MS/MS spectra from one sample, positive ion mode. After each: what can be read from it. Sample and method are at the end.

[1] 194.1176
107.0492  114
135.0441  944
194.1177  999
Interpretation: Ion formula C11H16NO2+; adduct and structure open. tR 11.9 min.
Peak formulas, by exact mass: 107.0492: C7H7O+ (loss of C4H9NO); 135.0441: C8H7O2+ (loss of C3H9N); 194.1177: C11H16NO2+ (precursor)

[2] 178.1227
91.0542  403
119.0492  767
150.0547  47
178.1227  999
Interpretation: Ion formula C11H16NO+; adduct and structure open. tR 11.6 min.
Peak formulas, by exact mass: 91.0542: C7H7+ (loss of C4H9NO); 119.0492: C8H7O+ (loss of C3H9N); 178.1227: C11H16NO+ (precursor)
Ranked candidates for C11H16NO [M]+: 0.12 [(E)-2-(4-hydroxyphenyl)ethenyl]-trimethylazanium, C[N+](C)(C)C=Cc1ccc(O)cc1; 0.10 trimethyl(phenacyl)azanium, C[N+](C)(C)CC(=O)c1ccccc1; 0.06 trimethyl-(4-methylbenzoyl)azanium, Cc1ccc(C(=O)[N+](C)(C)C)cc1; 0.05 (2-formylphenyl)methyl-trimethylazanium, C[N+](C)(C)Cc1ccccc1C=O; 0.67 not listed

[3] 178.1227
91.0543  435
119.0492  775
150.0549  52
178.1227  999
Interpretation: Ion formula C11H16NO+; adduct and structure open. tR 11.9 min.
Peak formulas, by exact mass: 91.0543: C7H7+ (loss of C4H9NO); 119.0492: C8H7O+ (loss of C3H9N); 178.1227: C11H16NO+ (precursor)
Ranked candidates for C11H16NO [M]+: 0.12 [(E)-2-(4-hydroxyphenyl)ethenyl]-trimethylazanium, C[N+](C)(C)C=Cc1ccc(O)cc1; 0.10 trimethyl(phenacyl)azanium, C[N+](C)(C)CC(=O)c1ccccc1; 0.06 trimethyl-(4-methylbenzoyl)azanium, Cc1ccc(C(=O)[N+](C)(C)C)cc1; 0.05 (2-formylphenyl)methyl-trimethylazanium, C[N+](C)(C)Cc1ccccc1C=O; 0.67 not listed

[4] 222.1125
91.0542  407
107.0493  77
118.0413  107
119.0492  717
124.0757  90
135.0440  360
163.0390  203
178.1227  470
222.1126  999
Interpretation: Ion formula C12H16NO3+; adduct and structure open. tR 11.7 min.
Peak formulas, by exact mass: 91.0542: C7H7+ (loss of C5H9NO3); 107.0493: C7H7O+ (loss of C5H9NO2); 118.0413: C8H6O+•; 119.0492: C8H7O+ (loss of C4H9NO2); 124.0757: C7H10NO+ (loss of C5H6O2); 135.0440: C8H7O2+ (loss of C4H9NO); 163.0390: C9H7O3+ (loss of C3H9N); 178.1227: C11H16NO+ (loss of CO2); 222.1126: C12H16NO3+ (precursor)

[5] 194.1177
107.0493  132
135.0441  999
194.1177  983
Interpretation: Ion formula C11H16NO2+; adduct and structure open. tR 11.8 min.
Peak formulas, by exact mass: 107.0493: C7H7O+ (loss of C4H9NO); 135.0441: C8H7O2+ (loss of C3H9N); 194.1177: C11H16NO2+ (precursor)

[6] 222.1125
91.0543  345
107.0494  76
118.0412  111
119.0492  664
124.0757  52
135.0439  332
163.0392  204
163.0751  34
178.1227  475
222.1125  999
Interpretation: Ion formula C12H16NO3+; adduct and structure open. tR 11.5 min.
Peak formulas, by exact mass: 91.0543: C7H7+ (loss of C5H9NO3); 107.0494: C7H7O+ (loss of C5H9NO2); 118.0412: C8H6O+•; 119.0492: C8H7O+ (loss of C4H9NO2); 124.0757: C7H10NO+ (loss of C5H6O2); 135.0439: C8H7O2+ (loss of C4H9NO); 163.0392: C9H7O3+ (loss of C3H9N); 163.0751: C10H11O2+ (loss of C2H5NO); 178.1227: C11H16NO+ (loss of CO2); 222.1125: C12H16NO3+ (precursor)

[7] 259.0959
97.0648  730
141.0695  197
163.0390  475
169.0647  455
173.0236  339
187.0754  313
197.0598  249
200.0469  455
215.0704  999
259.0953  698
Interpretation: Ion formula C15H15O4+; adduct and structure open. tR 11.4 min.
Peak formulas, by exact mass: 97.0648: C6H9O+ (loss of C9H6O3); 141.0695: C11H9+ (loss of C4H6O4); 163.0390: C9H7O3+ (loss of C6H8O); 169.0647: C12H9O+ (loss of C3H6O3); 187.0754: C12H11O2+ (loss of C3H4O2); 197.0598: C13H9O2+ (loss of C2H6O2); 200.0469: C12H8O3+•; 215.0704: C13H11O3+ (loss of C2H4O); 259.0953: C15H15O4+ (precursor)

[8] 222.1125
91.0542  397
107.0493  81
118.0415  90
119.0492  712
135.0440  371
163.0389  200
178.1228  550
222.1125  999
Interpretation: Ion formula C12H16NO3+; adduct and structure open. tR 11.3 min.
Peak formulas, by exact mass: 91.0542: C7H7+ (loss of C5H9NO3); 107.0493: C7H7O+ (loss of C5H9NO2); 118.0415: C8H6O+•; 119.0492: C8H7O+ (loss of C4H9NO2); 135.0440: C8H7O2+ (loss of C4H9NO); 163.0389: C9H7O3+ (loss of C3H9N); 178.1228: C11H16NO+ (loss of CO2); 222.1125: C12H16NO3+ (precursor)

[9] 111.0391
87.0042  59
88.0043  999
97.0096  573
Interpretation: Unknown. tR 11.1 min.

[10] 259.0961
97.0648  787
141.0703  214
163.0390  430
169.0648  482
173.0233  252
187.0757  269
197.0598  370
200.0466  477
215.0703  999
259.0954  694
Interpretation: Ion formula C15H15O4+; adduct and structure open. tR 11.6 min.
Peak formulas, by exact mass: 97.0648: C6H9O+ (loss of C9H6O3); 141.0703: C11H9+ (loss of C4H6O4); 163.0390: C9H7O3+ (loss of C6H8O); 169.0648: C12H9O+ (loss of C3H6O3); 187.0757: C12H11O2+ (loss of C3H4O2); 197.0598: C13H9O2+ (loss of C2H6O2); 200.0466: C12H8O3+•; 215.0703: C13H11O3+ (loss of C2H4O); 259.0954: C15H15O4+ (precursor)

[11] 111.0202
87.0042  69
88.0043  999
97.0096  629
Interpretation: No confident match or formula. tR 11.3 min.

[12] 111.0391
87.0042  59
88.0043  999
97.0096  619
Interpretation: No confident match or formula. tR 11.5 min.

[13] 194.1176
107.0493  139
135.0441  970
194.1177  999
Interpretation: Ion formula C11H16NO2+; adduct and structure open. tR 11.3 min.
Peak formulas, by exact mass: 107.0493: C7H7O+ (loss of C4H9NO); 135.0441: C8H7O2+ (loss of C3H9N); 194.1177: C11H16NO2+ (precursor)

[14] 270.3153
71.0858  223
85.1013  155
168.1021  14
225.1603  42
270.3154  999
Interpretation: Ion formula C18H40N+; adduct and structure open. tR 11.2 min.
Peak formulas, by exact mass: 71.0858: C5H11+ (loss of C13H29N); 85.1013: C6H13+ (loss of C12H27N); 270.3154: C18H40N+ (precursor)

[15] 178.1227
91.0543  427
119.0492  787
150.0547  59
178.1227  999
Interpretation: Ion formula C11H16NO+; adduct and structure open. tR 11.0 min.
Peak formulas, by exact mass: 91.0543: C7H7+ (loss of C4H9NO); 119.0492: C8H7O+ (loss of C3H9N); 178.1227: C11H16NO+ (precursor)
Ranked candidates for C11H16NO [M]+: 0.12 [(E)-2-(4-hydroxyphenyl)ethenyl]-trimethylazanium, C[N+](C)(C)C=Cc1ccc(O)cc1; 0.10 trimethyl(phenacyl)azanium, C[N+](C)(C)CC(=O)c1ccccc1; 0.06 trimethyl-(4-methylbenzoyl)azanium, Cc1ccc(C(=O)[N+](C)(C)C)cc1; 0.05 (2-formylphenyl)methyl-trimethylazanium, C[N+](C)(C)Cc1ccccc1C=O; 0.67 not listed

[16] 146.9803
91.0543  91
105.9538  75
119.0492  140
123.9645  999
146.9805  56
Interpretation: Not annotated. tR 11.1 min.

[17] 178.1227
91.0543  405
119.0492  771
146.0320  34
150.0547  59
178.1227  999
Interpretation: Ion formula C11H16NO+; adduct and structure open. tR 11.1 min.
Peak formulas, by exact mass: 91.0543: C7H7+ (loss of C4H9NO); 119.0492: C8H7O+ (loss of C3H9N); 178.1227: C11H16NO+ (precursor)
Ranked candidates for C11H16NO [M]+: 0.12 [(E)-2-(4-hydroxyphenyl)ethenyl]-trimethylazanium, C[N+](C)(C)C=Cc1ccc(O)cc1; 0.10 trimethyl(phenacyl)azanium, C[N+](C)(C)CC(=O)c1ccccc1; 0.06 trimethyl-(4-methylbenzoyl)azanium, Cc1ccc(C(=O)[N+](C)(C)C)cc1; 0.05 (2-formylphenyl)methyl-trimethylazanium, C[N+](C)(C)Cc1ccccc1C=O; 0.67 not listed

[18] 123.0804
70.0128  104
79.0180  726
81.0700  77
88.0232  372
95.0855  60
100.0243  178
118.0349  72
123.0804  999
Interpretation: Ion C8H11O+, likely [M+H]+ of C8H10O; structure open. tR 11.3 min.
Peak formulas, by exact mass: 79.0180: C5H3O+ (loss of C3H8); 81.0700: C6H9+ (loss of C2H2O); 95.0855: C7H11+ (loss of CO); 123.0804: C8H11O+ (precursor)

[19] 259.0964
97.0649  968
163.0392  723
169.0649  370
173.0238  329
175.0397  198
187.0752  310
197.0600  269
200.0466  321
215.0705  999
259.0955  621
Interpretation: Ion formula C15H15O4+; adduct and structure open. tR 10.8 min.
Peak formulas, by exact mass: 97.0649: C6H9O+ (loss of C9H6O3); 163.0392: C9H7O3+ (loss of C6H8O); 169.0649: C12H9O+ (loss of C3H6O3); 175.0397: C10H7O3+ (loss of C5H8O); 187.0752: C12H11O2+ (loss of C3H4O2); 197.0600: C13H9O2+ (loss of C2H6O2); 200.0466: C12H8O3+•; 215.0705: C13H11O3+ (loss of C2H4O); 259.0955: C15H15O4+ (precursor)

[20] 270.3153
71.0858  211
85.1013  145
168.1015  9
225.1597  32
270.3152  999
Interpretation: Ion formula C18H40N+; adduct and structure open. Likely class: Organonitrogen compounds. tR 11.3 min.
Peak formulas, by exact mass: 71.0858: C5H11+ (loss of C13H29N); 85.1013: C6H13+ (loss of C12H27N); 270.3152: C18H40N+ (precursor)

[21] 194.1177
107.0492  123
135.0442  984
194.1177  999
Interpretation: Ion formula C11H16NO2+; adduct and structure open. tR 10.8 min.
Peak formulas, by exact mass: 107.0492: C7H7O+ (loss of C4H9NO); 135.0442: C8H7O2+ (loss of C3H9N); 194.1177: C11H16NO2+ (precursor)

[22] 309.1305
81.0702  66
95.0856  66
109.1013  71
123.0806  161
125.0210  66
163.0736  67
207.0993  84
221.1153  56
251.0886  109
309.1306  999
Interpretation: The ion is best explained as C12H17N6O4+. tR 11.9 min.
Peak formulas, by exact mass: 81.0702: C6H9+; 95.0856: C7H11+; 109.1013: C8H13+; 123.0806: C8H11O+ (loss of C4H6N6O3); 163.0736: C6H7N6+ (loss of C6H10O4); 207.0993: C8H11N6O+ (loss of C4H6O3); 221.1153: C9H13N6O+ (loss of C3H4O3); 251.0886: C9H11N6O3+ (loss of C3H6O); 309.1306: C12H17N6O4+ (precursor)

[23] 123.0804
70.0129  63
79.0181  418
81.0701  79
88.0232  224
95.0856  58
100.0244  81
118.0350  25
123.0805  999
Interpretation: Ion C8H11O+, likely [M+H]+ of C8H10O; structure open. tR 12.0 min.
Peak formulas, by exact mass: 79.0181: C5H3O+ (loss of C3H8); 81.0701: C6H9+ (loss of C2H2O); 95.0856: C7H11+ (loss of CO); 123.0805: C8H11O+ (precursor)
Ranked candidates for C8H10O [M+H]+: 0.07 4-Ethylphenol, CCc1ccc(O)cc1; 0.05 1-Phenylethanol, CC(O)c1ccccc1; 0.04 2-Methylbenzyl alcohol, Cc1ccccc1CO; 0.03 2,6-Xylenol, Cc1cccc(C)c1O; 0.81 not listed

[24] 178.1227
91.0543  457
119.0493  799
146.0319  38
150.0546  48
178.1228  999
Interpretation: Ion formula C11H16NO+; adduct and structure open. tR 10.8 min.
Peak formulas, by exact mass: 91.0543: C7H7+ (loss of C4H9NO); 119.0493: C8H7O+ (loss of C3H9N); 178.1228: C11H16NO+ (precursor)
Ranked candidates for C11H16NO [M]+: 0.12 [(E)-2-(4-hydroxyphenyl)ethenyl]-trimethylazanium, C[N+](C)(C)C=Cc1ccc(O)cc1; 0.10 trimethyl(phenacyl)azanium, C[N+](C)(C)CC(=O)c1ccccc1; 0.06 trimethyl-(4-methylbenzoyl)azanium, Cc1ccc(C(=O)[N+](C)(C)C)cc1; 0.05 (2-formylphenyl)methyl-trimethylazanium, C[N+](C)(C)Cc1ccccc1C=O; 0.67 not listed

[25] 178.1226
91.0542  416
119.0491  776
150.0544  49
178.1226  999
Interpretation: Ion formula C11H16NO+; adduct and structure open. tR 11.4 min.
Peak formulas, by exact mass: 91.0542: C7H7+ (loss of C4H9NO); 119.0491: C8H7O+ (loss of C3H9N); 178.1226: C11H16NO+ (precursor)
Ranked candidates for C11H16NO [M]+: 0.12 [(E)-2-(4-hydroxyphenyl)ethenyl]-trimethylazanium, C[N+](C)(C)C=Cc1ccc(O)cc1; 0.10 trimethyl(phenacyl)azanium, C[N+](C)(C)CC(=O)c1ccccc1; 0.06 trimethyl-(4-methylbenzoyl)azanium, Cc1ccc(C(=O)[N+](C)(C)C)cc1; 0.05 (2-formylphenyl)methyl-trimethylazanium, C[N+](C)(C)Cc1ccccc1C=O; 0.67 not listed

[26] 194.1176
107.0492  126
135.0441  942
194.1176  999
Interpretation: Ion formula C11H16NO2+; adduct and structure open. tR 11.6 min.
Peak formulas, by exact mass: 107.0492: C7H7O+ (loss of C4H9NO); 135.0441: C8H7O2+ (loss of C3H9N); 194.1176: C11H16NO2+ (precursor)

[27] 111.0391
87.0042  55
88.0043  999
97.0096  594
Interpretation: No confident match or formula. tR 11.8 min.

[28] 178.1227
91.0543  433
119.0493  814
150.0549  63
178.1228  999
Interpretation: Ion formula C11H16NO+; adduct and structure open. tR 11.7 min.
Peak formulas, by exact mass: 91.0543: C7H7+ (loss of C4H9NO); 119.0493: C8H7O+ (loss of C3H9N); 178.1228: C11H16NO+ (precursor)
Ranked candidates for C11H16NO [M]+: 0.12 [(E)-2-(4-hydroxyphenyl)ethenyl]-trimethylazanium, C[N+](C)(C)C=Cc1ccc(O)cc1; 0.10 trimethyl(phenacyl)azanium, C[N+](C)(C)CC(=O)c1ccccc1; 0.06 trimethyl-(4-methylbenzoyl)azanium, Cc1ccc(C(=O)[N+](C)(C)C)cc1; 0.05 (2-formylphenyl)methyl-trimethylazanium, C[N+](C)(C)Cc1ccccc1C=O; 0.67 not listed

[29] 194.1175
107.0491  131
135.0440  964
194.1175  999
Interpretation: Ion formula C11H16NO2+; adduct and structure open. tR 11.4 min.
Peak formulas, by exact mass: 107.0491: C7H7O+ (loss of C4H9NO); 135.0440: C8H7O2+ (loss of C3H9N); 194.1175: C11H16NO2+ (precursor)

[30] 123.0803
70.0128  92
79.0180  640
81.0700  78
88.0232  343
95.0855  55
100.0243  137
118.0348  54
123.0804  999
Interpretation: Ion C8H11O+, likely [M+H]+ of C8H10O; structure open. tR 11.5 min.
Peak formulas, by exact mass: 79.0180: C5H3O+ (loss of C3H8); 81.0700: C6H9+ (loss of C2H2O); 95.0855: C7H11+ (loss of CO); 123.0804: C8H11O+ (precursor)

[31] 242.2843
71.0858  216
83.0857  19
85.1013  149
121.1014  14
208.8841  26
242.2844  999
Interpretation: Ion formula C16H36N+; adduct and structure open. tR 11.0 min.
Peak formulas, by exact mass: 71.0858: C5H11+ (loss of C11H25N); 83.0857: C6H11+ (loss of C10H25N); 85.1013: C6H13+ (loss of C10H23N); 242.2844: C16H36N+ (precursor)

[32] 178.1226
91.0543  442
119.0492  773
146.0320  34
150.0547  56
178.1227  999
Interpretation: Ion formula C11H16NO+; adduct and structure open. tR 11.3 min.
Peak formulas, by exact mass: 91.0543: C7H7+ (loss of C4H9NO); 119.0492: C8H7O+ (loss of C3H9N); 178.1227: C11H16NO+ (precursor)
Ranked candidates for C11H16NO [M]+: 0.12 [(E)-2-(4-hydroxyphenyl)ethenyl]-trimethylazanium, C[N+](C)(C)C=Cc1ccc(O)cc1; 0.10 trimethyl(phenacyl)azanium, C[N+](C)(C)CC(=O)c1ccccc1; 0.06 trimethyl-(4-methylbenzoyl)azanium, Cc1ccc(C(=O)[N+](C)(C)C)cc1; 0.05 (2-formylphenyl)methyl-trimethylazanium, C[N+](C)(C)Cc1ccccc1C=O; 0.67 not listed

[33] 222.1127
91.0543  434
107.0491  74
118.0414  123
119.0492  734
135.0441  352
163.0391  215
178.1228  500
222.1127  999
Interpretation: Ion formula C12H16NO3+; adduct and structure open. tR 11.2 min.
Peak formulas, by exact mass: 91.0543: C7H7+ (loss of C5H9NO3); 107.0491: C7H7O+ (loss of C5H9NO2); 118.0414: C8H6O+•; 119.0492: C8H7O+ (loss of C4H9NO2); 135.0441: C8H7O2+ (loss of C4H9NO); 163.0391: C9H7O3+ (loss of C3H9N); 178.1228: C11H16NO+ (loss of CO2); 222.1127: C12H16NO3+ (precursor)

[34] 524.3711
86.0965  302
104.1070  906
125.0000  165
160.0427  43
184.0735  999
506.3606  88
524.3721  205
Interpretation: lysophosphatidylcholine; LPC 18:0; C26H54NO7P; [M+H]+. tR 11.8 min.
Peak formulas, by exact mass: 86.0965: C5H12N+; 104.1070: C5H14NO+; 125.0000: C2H6O4P+; 184.0735: C5H15NO4P+; 506.3606: C26H53NO6P+ (loss of H2O); 524.3721: C26H55NO7P+ (precursor)

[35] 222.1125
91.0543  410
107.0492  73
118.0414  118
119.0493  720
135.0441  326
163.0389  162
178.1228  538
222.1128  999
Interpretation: Ion formula C12H16NO3+; adduct and structure open. tR 11.9 min.
Peak formulas, by exact mass: 91.0543: C7H7+ (loss of C5H9NO3); 107.0492: C7H7O+ (loss of C5H9NO2); 118.0414: C8H6O+•; 119.0493: C8H7O+ (loss of C4H9NO2); 135.0441: C8H7O2+ (loss of C4H9NO); 163.0389: C9H7O3+ (loss of C3H9N); 178.1228: C11H16NO+ (loss of CO2); 222.1128: C12H16NO3+ (precursor)

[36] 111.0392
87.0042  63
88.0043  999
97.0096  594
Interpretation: Unknown. tR 11.0 min.

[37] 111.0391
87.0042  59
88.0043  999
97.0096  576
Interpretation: Unknown. tR 11.3 min.

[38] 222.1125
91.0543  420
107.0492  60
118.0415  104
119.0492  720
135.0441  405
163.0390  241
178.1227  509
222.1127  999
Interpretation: Ion formula C12H16NO3+; adduct and structure open. tR 10.9 min.
Peak formulas, by exact mass: 91.0543: C7H7+ (loss of C5H9NO3); 107.0492: C7H7O+ (loss of C5H9NO2); 118.0415: C8H6O+•; 119.0492: C8H7O+ (loss of C4H9NO2); 135.0441: C8H7O2+ (loss of C4H9NO); 163.0390: C9H7O3+ (loss of C3H9N); 178.1227: C11H16NO+ (loss of CO2); 222.1127: C12H16NO3+ (precursor)

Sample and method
MS platform: Q Exactive
Method: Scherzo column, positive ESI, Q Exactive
Run type: blank
Dataset: Tomato Endophyte Positive Mode
